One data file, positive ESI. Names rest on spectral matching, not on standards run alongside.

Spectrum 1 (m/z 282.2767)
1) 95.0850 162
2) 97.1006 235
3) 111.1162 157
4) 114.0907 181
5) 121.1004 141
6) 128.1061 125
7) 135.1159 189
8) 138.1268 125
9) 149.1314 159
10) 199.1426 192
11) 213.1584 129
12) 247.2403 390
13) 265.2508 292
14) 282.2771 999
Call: Tentative: FA 18:1 amide (C18H35NO, [M+H]+). Double-bond position and branching are not determined. It comes off at 4692 s.
Fragment ions: 282.2771 = C18H36NO+ (precursor); 265.2508 = C18H33O+ (loss of NH3); 247.2403 = C18H31+ (loss of H2O + NH3); 149.1314 = C11H17+; 135.1159 = C10H15+; 128.1061 = C7H14NO+; 121.1004 = C9H13+; 114.0907 = C6H12NO+; 111.1162 = C8H15+; 97.1006 = C7H13+; 95.0850 = C7H11+

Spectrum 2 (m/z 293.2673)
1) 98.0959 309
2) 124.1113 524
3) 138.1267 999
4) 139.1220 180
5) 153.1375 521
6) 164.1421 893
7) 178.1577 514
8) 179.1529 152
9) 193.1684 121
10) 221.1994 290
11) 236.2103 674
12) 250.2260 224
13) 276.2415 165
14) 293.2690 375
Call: C17H33N4+; most likely C17H32N4 as [M+H]+. No structure assigned. It comes off at 4676 s.
Fragment ions: 293.2690 = C17H33N4+ (precursor); 276.2415 = C17H30N3+ (loss of NH3); 250.2260 = C15H28N3+ (loss of C2H5N); 236.2103 = C14H26N3+ (loss of C3H7N); 221.1994 = C14H25N2+ (loss of C3H8N2); 193.1684 = C12H21N2+; 179.1529 = C11H19N2+; 178.1577 = C12H20N+; 164.1421 = C11H18N+; 153.1375 = C9H17N2+; 139.1220 = C8H15N2+; 138.1267 = C9H16N+; 124.1113 = C8H14N+; 98.0959 = C6H12N+

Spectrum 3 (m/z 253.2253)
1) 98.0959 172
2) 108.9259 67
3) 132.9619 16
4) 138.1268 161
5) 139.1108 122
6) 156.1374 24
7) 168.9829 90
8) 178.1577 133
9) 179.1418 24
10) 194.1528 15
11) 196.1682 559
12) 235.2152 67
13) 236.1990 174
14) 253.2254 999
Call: The ion is C15H29N2O+. It comes off at 4731 s.
Fragment ions: 253.2254 = C15H29N2O+ (precursor); 236.1990 = C15H26NO+ (loss of NH3); 235.2152 = C15H27N2+ (loss of H2O); 196.1682 = C12H22NO+ (loss of C3H7N); 179.1418 = C12H19O+ (loss of C3H10N2); 178.1577 = C12H20N+ (loss of C3H9NO); 156.1374 = C9H18NO+ (loss of C6H11N); 139.1108 = C9H15O+; 138.1268 = C9H16N+; 98.0959 = C6H12N+

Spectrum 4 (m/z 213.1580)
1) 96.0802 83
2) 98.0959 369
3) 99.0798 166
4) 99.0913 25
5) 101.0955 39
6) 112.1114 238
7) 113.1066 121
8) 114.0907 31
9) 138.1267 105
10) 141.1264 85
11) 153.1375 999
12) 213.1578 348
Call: The ion is C11H21N2O2+. It comes off at 4708 s.
Fragment ions: 213.1578 = C11H21N2O2+ (precursor); 153.1375 = C9H17N2+ (loss of C2H4O2); 141.1264 = C9H17O+ (loss of C2H4N2O); 138.1267 = C9H16N+ (loss of C2H5NO2); 113.1066 = C6H13N2+; 112.1114 = C7H14N+; 99.0798 = C6H11O+; 98.0959 = C6H12N+; 96.0802 = C6H10N+

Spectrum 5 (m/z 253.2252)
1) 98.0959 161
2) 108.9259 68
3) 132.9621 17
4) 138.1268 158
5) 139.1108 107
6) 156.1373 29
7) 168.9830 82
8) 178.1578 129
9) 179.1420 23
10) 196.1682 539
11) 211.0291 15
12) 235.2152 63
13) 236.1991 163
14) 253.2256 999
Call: The ion is C15H29N2O+. It comes off at 4663 s.
Fragment ions: 253.2256 = C15H29N2O+ (precursor); 236.1991 = C15H26NO+ (loss of NH3); 235.2152 = C15H27N2+ (loss of H2O); 196.1682 = C12H22NO+ (loss of C3H7N); 179.1420 = C12H19O+ (loss of C3H10N2); 178.1578 = C12H20N+ (loss of C3H9NO); 156.1373 = C9H18NO+ (loss of C6H11N); 139.1108 = C9H15O+; 138.1268 = C9H16N+; 98.0959 = C6H12N+

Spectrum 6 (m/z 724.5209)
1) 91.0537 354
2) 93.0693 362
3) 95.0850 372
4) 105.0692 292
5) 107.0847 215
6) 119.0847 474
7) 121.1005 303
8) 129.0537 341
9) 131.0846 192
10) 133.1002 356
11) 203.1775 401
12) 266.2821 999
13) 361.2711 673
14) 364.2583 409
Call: The ion is C41H75NO7P+. It comes off at 4652 s.
Fragment ions: 364.2583 = C18H39NO4P+; 361.2711 = C23H37O3+; 266.2821 = C18H36N+; 203.1775 = C15H23+; 133.1002 = C10H13+; 131.0846 = C10H11+; 129.0537 = C6H9O3+; 121.1005 = C9H13+; 119.0847 = C9H11+; 107.0847 = C8H11+; 105.0692 = C8H9+; 95.0850 = C7H11+; 93.0693 = C7H9+; 91.0537 = C7H7+

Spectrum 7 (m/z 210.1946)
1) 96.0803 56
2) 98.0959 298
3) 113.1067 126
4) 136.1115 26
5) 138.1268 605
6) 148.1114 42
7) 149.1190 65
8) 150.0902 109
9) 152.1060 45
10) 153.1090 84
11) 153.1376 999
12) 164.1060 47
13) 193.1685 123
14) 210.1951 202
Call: C12H24N3+; most likely C12H23N3 as [M+H]+. No structure assigned. It comes off at 4675 s.
Fragment ions: 210.1951 = C12H24N3+ (precursor); 193.1685 = C12H21N2+ (loss of NH3); 153.1376 = C9H17N2+ (loss of C3H7N); 138.1268 = C9H16N+ (loss of C3H8N2); 113.1067 = C6H13N2+ (loss of C6H11N); 98.0959 = C6H12N+; 96.0803 = C6H10N+

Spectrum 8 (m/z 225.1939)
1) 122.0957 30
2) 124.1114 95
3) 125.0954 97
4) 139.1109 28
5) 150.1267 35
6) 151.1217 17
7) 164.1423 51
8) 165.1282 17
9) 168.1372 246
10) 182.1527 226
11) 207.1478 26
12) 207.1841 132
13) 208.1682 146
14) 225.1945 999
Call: C13H25N2O+; most likely C13H24N2O as [M+H]+. No structure assigned. It comes off at 4682 s.
Fragment ions: 225.1945 = C13H25N2O+ (precursor); 208.1682 = C13H22NO+ (loss of NH3); 207.1841 = C13H23N2+ (loss of H2O); 182.1527 = C11H20NO+ (loss of C2H5N); 168.1372 = C10H18NO+ (loss of C3H7N); 164.1423 = C11H18N+ (loss of C2H7NO); 151.1217 = C9H15N2+ (loss of C4H10O); 150.1267 = C10H16N+ (loss of C3H9NO); 139.1109 = C9H15O+ (loss of C4H10N2); 125.0954 = C8H13O+; 124.1114 = C8H14N+; 122.0957 = C8H12N+

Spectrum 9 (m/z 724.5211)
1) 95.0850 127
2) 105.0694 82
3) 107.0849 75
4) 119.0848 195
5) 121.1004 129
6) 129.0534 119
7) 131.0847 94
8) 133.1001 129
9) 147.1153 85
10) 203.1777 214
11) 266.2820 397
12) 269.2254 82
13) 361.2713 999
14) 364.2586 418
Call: The ion is C41H75NO7P+. Class: Glycerophospholipids. It comes off at 4720 s.
Fragment ions: 364.2586 = C18H39NO4P+; 361.2713 = C23H37O3+; 269.2254 = C20H29+; 266.2820 = C18H36N+; 203.1777 = C15H23+; 147.1153 = C11H15+; 133.1001 = C10H13+; 131.0847 = C10H11+; 129.0534 = C6H9O3+; 121.1004 = C9H13+; 119.0848 = C9H11+; 107.0849 = C8H11+; 105.0694 = C8H9+; 95.0850 = C7H11+

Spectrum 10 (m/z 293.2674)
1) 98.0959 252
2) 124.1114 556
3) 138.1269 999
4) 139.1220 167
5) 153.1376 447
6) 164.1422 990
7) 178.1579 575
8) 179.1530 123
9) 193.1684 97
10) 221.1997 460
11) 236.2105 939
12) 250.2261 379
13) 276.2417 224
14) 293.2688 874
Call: C17H33N4+; most likely C17H32N4 as [M+H]+. No structure assigned. It comes off at 4744 s.
Fragment ions: 293.2688 = C17H33N4+ (precursor); 276.2417 = C17H30N3+ (loss of NH3); 250.2261 = C15H28N3+ (loss of C2H5N); 236.2105 = C14H26N3+ (loss of C3H7N); 221.1997 = C14H25N2+ (loss of C3H8N2); 193.1684 = C12H21N2+; 179.1530 = C11H19N2+; 178.1579 = C12H20N+; 164.1422 = C11H18N+; 153.1376 = C9H17N2+; 139.1220 = C8H15N2+; 138.1269 = C9H16N+; 124.1114 = C8H14N+; 98.0959 = C6H12N+

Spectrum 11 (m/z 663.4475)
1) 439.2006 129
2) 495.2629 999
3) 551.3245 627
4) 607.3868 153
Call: Tris(2,4-di-tert-butylphenyl)phosphate, C42H63O4P, [M+H]+, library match (level 2). SMILES CC(C)(C)c1ccc(OP(=O)(Oc2ccc(C(C)(C)C)cc2C(C)(C)C)Oc2ccc(C(C)(C)C)cc2C(C)(C)C)c(C(C)(C)C)c1. It comes off at 4744 s.
Fragment ions: 607.3868 = C38H56O4P+ (loss of C4H8); 551.3245 = C34H48O4P+; 495.2629 = C30H40O4P+; 439.2006 = C26H32O4P+

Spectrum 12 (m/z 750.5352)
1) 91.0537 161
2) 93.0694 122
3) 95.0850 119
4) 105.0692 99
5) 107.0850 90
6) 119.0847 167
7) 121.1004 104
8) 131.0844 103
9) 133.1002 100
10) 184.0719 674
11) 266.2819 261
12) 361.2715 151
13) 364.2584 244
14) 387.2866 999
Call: The ion is C43H77NO7P+. Class: Glycerophospholipids. It comes off at 4690 s.
Fragment ions: 387.2866 = C25H39O3+; 364.2584 = C18H39NO4P+; 361.2715 = C23H37O3+; 266.2819 = C18H36N+; 184.0719 = C5H15NO4P+; 133.1002 = C10H13+; 131.0844 = C10H11+; 121.1004 = C9H13+; 119.0847 = C9H11+; 107.0850 = C8H11+; 105.0692 = C8H9+; 95.0850 = C7H11+; 93.0694 = C7H9+; 91.0537 = C7H7+

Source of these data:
Organism: Mus musculus
Study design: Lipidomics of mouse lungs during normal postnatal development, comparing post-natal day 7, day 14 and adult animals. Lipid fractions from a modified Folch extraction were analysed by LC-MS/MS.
This injection: method: LC-MS/MS lipidomics, HSS T3 column, Velos Orbitrap, positive mode; material: lung; strain: C57BL/6J
Data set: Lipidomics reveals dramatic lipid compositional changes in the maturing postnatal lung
Tags: lipidomics, metabolomics, lung, development, proteomics
MassIVE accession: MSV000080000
